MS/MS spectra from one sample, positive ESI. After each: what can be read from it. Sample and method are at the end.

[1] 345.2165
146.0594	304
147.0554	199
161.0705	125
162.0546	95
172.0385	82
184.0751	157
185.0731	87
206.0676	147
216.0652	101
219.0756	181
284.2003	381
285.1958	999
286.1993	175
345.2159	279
Likely formula C20H28N2O3 ([M+H]+, ion C20H29N2O3+). Confidence 0.85. Elutes at 5.7 min.
Fragment ions: 146.0594 C9H8NO+; 147.0554 C8H7N2O+; 161.0705 C9H9N2O+; 162.0546 C9H8NO2+; 172.0385 C10H6NO2+; 184.0751 C12H10NO+; 206.0676 C10H10N2O3+•; 216.0652 C12H10NO3+; 219.0756 C11H11N2O3+; 284.2003 C19H26NO+; 285.1958 C18H25N2O+; 345.2159 precursor

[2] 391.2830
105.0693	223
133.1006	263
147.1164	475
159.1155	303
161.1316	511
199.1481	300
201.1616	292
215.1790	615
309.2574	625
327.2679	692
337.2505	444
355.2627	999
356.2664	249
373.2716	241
C24H38O4, seen as [M+H]+. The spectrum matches 12-Ketolithocholic acid, CC(CCC(=O)O)C1CCC2C3CCC4CC(O)CCC4(C)C3CC(=O)C12C (MSI level 2). Elutes at 5.8 min.
Fragment ions: 105.0693 C8H9+; 133.1006 C10H13+; 147.1164 C11H15+; 159.1155 C12H15+; 161.1316 C12H17+; 199.1481 C15H19+; 215.1790 C16H23+; 309.2574 C23H33+; 327.2679 C23H35O+; 337.2505 C24H33O+; 355.2627 C24H35O2+; 373.2716 C24H37O3+

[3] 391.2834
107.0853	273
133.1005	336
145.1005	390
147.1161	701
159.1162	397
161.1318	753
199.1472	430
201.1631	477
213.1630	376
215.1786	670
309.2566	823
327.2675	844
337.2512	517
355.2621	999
Neutral formula C24H38O4 ([M+H]+); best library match 12-Ketolithocholic acid, SMILES CC(CCC(=O)O)C1CCC2C3CCC4CC(O)CCC4(C)C3CC(=O)C12C. Elutes at 5.8 min.
Fragment ions: 107.0853 C8H11+; 133.1005 C10H13+; 145.1005 C11H13+; 147.1161 C11H15+; 159.1162 C12H15+; 161.1318 C12H17+; 199.1472 C15H19+; 201.1631 C15H21+; 213.1630 C16H21+; 215.1786 C16H23+; 309.2566 C23H33+; 327.2675 C23H35O+; 337.2512 C24H33O+; 355.2621 C24H35O2+

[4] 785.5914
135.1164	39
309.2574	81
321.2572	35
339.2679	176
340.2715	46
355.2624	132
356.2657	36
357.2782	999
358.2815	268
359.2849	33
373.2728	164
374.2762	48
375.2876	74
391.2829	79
The ion is C48H81O8+. Confidence 1.00. Elutes at 6.0 min.
Fragment ions: 309.2574 C23H33+; 339.2679 C24H35O+; 355.2624 C24H35O2+; 357.2782 C24H37O2+; 373.2728 C24H37O3+; 375.2876 C24H39O3+; 391.2829 C24H39O4+
Chance of each structure for C24H40O4 [2M+H]+: Deoxycholic acid, CC(CCC(=O)O)C1CCC2C3CCC4CC(O)CCC4(C)C3CC(O)C12C, p=0.30; ChenoDeoxyCholic acid, CC(CCC(=O)O)C1CCC2C3C(O)CC4CC(O)CCC4(C)C3CCC12C, p=0.13; Hyodeoxycholic acid, CC(CCC(=O)O)C1CCC2C3CC(O)C4CC(O)CCC4(C)C3CCC12C, p=0.05; CC(CCC(=O)O)C1CCC2C3CCC4CC(O)CCC4(C)C3C(O)CC12C, p=0.04; 1beta,3alpha-Dihydroxy-5beta-cholan-24-oic Acid, CC(CCC(=O)O)C1CCC2C3CCC4CC(O)CC(O)C4(C)C3CCC12C, p=0.03; none of these, p=0.45

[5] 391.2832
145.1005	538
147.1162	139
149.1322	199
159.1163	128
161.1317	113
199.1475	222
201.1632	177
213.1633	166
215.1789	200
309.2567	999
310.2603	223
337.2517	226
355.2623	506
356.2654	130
Level 2: 12-Ketolithocholic acid | C24H38O4 | [M+H]+ | CC(CCC(=O)O)C1CCC2C3CCC4CC(O)CCC4(C)C3CC(=O)C12C. Elutes at 6.0 min.
Fragment ions: 145.1005 C11H13+; 147.1162 C11H15+; 149.1322 C11H17+; 159.1163 C12H15+; 161.1317 C12H17+; 199.1475 C15H19+; 201.1632 C15H21+; 213.1633 C16H21+; 215.1789 C16H23+; 309.2567 C23H33+; 337.2517 C24H33O+; 355.2623 C24H35O2+

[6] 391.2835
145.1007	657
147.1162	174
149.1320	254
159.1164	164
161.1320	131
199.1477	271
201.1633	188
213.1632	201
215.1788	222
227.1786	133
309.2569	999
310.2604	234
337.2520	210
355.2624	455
[M+H]+, C24H38O4, CC(CCC(=O)O)C1CCC2C3CCC4CC(O)CCC4(C)C3CC(=O)C12C, 12-Ketolithocholic acid [level 2]. Elutes at 6.0 min.
Fragment ions: 145.1007 C11H13+; 147.1162 C11H15+; 149.1320 C11H17+; 159.1164 C12H15+; 161.1320 C12H17+; 199.1477 C15H19+; 201.1633 C15H21+; 213.1632 C16H21+; 215.1788 C16H23+; 227.1786 C17H23+; 309.2569 C23H33+; 337.2520 C24H33O+; 355.2624 C24H35O2+

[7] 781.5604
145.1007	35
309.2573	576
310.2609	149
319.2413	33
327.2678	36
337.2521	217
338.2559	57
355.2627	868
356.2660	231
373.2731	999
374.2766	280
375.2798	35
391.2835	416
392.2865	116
The ion is C48H77O8+. Confidence 1.00. Elutes at 6.0 min.
Fragment ions: 309.2573 C23H33+; 337.2521 C24H33O+; 355.2627 C24H35O2+; 373.2731 C24H37O3+; 391.2835 C24H39O4+

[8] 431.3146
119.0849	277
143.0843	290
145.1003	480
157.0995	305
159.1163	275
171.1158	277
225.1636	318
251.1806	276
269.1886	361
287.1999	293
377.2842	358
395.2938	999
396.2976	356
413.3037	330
The ion is C27H43O4+. Confidence 1.00. Elutes at 6.1 min.
Fragment ions: 119.0849 C9H11+; 143.0843 C11H11+; 145.1003 C11H13+; 159.1163 C12H15+; 171.1158 C13H15+; 225.1636 C17H21+; 269.1886 C19H25O+; 287.1999 C19H27O2+; 377.2842 C27H37O+; 395.2938 C27H39O2+; 413.3037 C27H41O3+

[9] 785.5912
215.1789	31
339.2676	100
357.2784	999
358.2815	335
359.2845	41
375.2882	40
The ion is C48H81O8+. Confidence 1.00. Elutes at 6.3 min.
Fragment ions: 339.2676 C24H35O+; 357.2784 C24H37O2+

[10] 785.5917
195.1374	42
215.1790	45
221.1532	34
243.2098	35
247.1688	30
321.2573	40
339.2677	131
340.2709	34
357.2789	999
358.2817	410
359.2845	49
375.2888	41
The ion is C48H81O8+. Likely class: Steroids and steroid derivatives. Confidence 1.00. Elutes at 6.3 min.
Fragment ions: 195.1374 C12H19O2+; 215.1790 C16H23+; 339.2677 C24H35O+; 357.2789 C24H37O2+; 375.2888 C24H39O3+

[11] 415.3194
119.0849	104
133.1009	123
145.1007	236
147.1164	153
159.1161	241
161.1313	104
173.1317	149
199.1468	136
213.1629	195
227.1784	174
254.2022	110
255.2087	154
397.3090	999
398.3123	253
The ion is C27H43O3+. Confidence 1.00. Elutes at 6.4 min.
Fragment ions: 119.0849 C9H11+; 133.1009 C10H13+; 145.1007 C11H13+; 147.1164 C11H15+; 159.1161 C12H15+; 161.1313 C12H17+; 173.1317 C13H17+; 199.1468 C15H19+; 213.1629 C16H21+; 227.1784 C17H23+; 254.2022 C19H26+•; 255.2087 C19H27+; 397.3090 C27H41O2+

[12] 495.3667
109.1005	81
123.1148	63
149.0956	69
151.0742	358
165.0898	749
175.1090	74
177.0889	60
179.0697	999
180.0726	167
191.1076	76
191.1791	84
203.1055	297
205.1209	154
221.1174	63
Likely formula C29H50O6 ([M+H]+, ion C29H51O6+). Likely class: Prenol lipids. Confidence 0.91. Elutes at 6.6 min.
Fragment ions: 109.1005 C8H13+; 149.0956 C10H13O+; 151.0742 C9H11O2+; 165.0898 C10H13O2+; 179.0697 C10H11O3+; 191.1791 C14H23+; 203.1055 C13H15O2+; 205.1209 C13H17O2+; 221.1174 C13H17O3+

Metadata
Species: Acinonyx jubatus
Acquired on: maXis
Sample metadata: treatment: diet change to new meat diet; health: healthy; method: C18 positive ESI maXis; material: feces; time: DAY 4
Project: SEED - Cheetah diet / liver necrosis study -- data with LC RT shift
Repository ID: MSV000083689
